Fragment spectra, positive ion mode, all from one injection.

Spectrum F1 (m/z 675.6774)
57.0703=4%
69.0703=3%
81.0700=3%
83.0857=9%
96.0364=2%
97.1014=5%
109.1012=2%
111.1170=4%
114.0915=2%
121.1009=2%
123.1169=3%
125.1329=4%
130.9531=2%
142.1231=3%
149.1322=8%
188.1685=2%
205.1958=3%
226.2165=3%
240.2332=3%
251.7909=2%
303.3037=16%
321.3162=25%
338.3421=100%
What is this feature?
Peaks explained: 338.3421 C22H44NO+, 321.3162 C22H41O+, 303.3037 C22H39+, 83.0857 C6H11+. Composition C44H87N2O2+; not identified further. (p = 0.98).

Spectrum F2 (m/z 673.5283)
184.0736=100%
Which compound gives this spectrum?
sphingomyelin; SM 32:2;O2; C37H73N2O6P; [M+H]+. Only the total of carbons and double bonds is known.

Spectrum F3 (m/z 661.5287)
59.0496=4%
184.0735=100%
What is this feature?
SM 31:1;O2, C36H73N2O6P, [M+H]+; sphingomyelin by its class-specific fragments.

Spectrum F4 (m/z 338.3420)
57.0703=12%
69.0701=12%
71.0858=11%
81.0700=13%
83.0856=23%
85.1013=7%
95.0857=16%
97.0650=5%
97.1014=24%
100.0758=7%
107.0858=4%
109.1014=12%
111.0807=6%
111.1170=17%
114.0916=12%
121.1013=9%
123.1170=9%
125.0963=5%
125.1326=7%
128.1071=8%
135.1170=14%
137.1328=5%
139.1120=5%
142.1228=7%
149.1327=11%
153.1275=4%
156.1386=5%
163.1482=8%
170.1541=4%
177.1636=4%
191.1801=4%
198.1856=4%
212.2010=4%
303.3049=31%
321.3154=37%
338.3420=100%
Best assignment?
Lipid FA 22:1 amide (C22H43NO, [M+H]+), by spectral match.

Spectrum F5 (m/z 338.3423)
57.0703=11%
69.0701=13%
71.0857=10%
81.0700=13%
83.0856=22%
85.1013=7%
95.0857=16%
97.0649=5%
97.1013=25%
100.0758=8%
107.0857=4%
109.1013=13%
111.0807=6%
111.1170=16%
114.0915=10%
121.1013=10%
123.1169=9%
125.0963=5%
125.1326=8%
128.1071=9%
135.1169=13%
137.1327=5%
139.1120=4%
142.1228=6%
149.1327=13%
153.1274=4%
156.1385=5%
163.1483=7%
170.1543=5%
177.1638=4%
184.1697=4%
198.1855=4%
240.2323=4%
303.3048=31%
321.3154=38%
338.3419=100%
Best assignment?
Neutral losses: H3N (ammonia) to 321.3154. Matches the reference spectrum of FA 22:1 amide: C22H43NO, ion [M+H]+.

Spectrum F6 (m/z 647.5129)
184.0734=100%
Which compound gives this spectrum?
[M+H]+ of SM 30:1;O2, C35H71N2O6P (rule-based lipid annotation).

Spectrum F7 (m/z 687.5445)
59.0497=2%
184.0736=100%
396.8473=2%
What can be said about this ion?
Level 3: SM 33:2;O2 | C38H75N2O6P | [M+H]+.

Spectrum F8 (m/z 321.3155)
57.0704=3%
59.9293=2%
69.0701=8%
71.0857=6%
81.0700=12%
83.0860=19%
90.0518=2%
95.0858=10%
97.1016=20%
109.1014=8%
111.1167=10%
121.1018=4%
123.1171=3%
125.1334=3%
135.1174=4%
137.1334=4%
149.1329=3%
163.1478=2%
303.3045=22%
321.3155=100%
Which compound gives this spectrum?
Peaks explained: 303.3045 C22H39+, 111.1167 C8H15+, 97.1016 C7H13+, 95.0858 C7H11+, 83.0860 C6H11+, 81.0700 C6H9+. Composition C22H41O+; not identified further. (p = 0.99).

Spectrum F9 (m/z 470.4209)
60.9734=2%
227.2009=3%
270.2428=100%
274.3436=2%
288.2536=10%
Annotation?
Composition C28H56NO4+; not identified further. (p = 1.00).

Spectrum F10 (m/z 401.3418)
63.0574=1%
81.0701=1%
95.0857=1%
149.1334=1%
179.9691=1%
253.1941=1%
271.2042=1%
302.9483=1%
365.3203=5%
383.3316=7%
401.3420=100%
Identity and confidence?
Peaks explained: 383.3316 C27H43O+, 365.3203 C27H41+. Composition C27H45O2+; not identified further. (p = 1.00).

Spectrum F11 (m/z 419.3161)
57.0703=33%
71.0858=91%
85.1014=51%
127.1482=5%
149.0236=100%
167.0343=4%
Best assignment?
Best formula C26H42O4 as [M+H]+; not identified further.

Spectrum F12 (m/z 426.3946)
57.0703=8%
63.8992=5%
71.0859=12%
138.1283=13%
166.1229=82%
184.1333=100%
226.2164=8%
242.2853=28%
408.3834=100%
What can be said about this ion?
Peaks explained: 408.3834 C26H50NO2+, 184.1333 C10H18NO2+. C26H52NO3+; most likely C26H51NO3 as [M+H]+. No structure assigned. (p = 0.92).
Ranked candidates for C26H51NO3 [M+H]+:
- CCCCCCCCCCCCCCCCNC(=O)CCCCCCCCC(=O)O (in silico), p=0.20
- not listed, p=0.80

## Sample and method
Organism: Homo sapiens
Mass spectrometer: Thermo Q Exactive Orbitrap
Study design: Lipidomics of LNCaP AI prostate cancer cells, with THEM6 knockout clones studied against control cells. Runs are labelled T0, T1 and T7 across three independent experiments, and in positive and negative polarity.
Material: LNCaP AI cells
Strain: LNCaP AI
Extract: butanol-methanol (1:1)
Method: positive polarity, reversed-phase C18
This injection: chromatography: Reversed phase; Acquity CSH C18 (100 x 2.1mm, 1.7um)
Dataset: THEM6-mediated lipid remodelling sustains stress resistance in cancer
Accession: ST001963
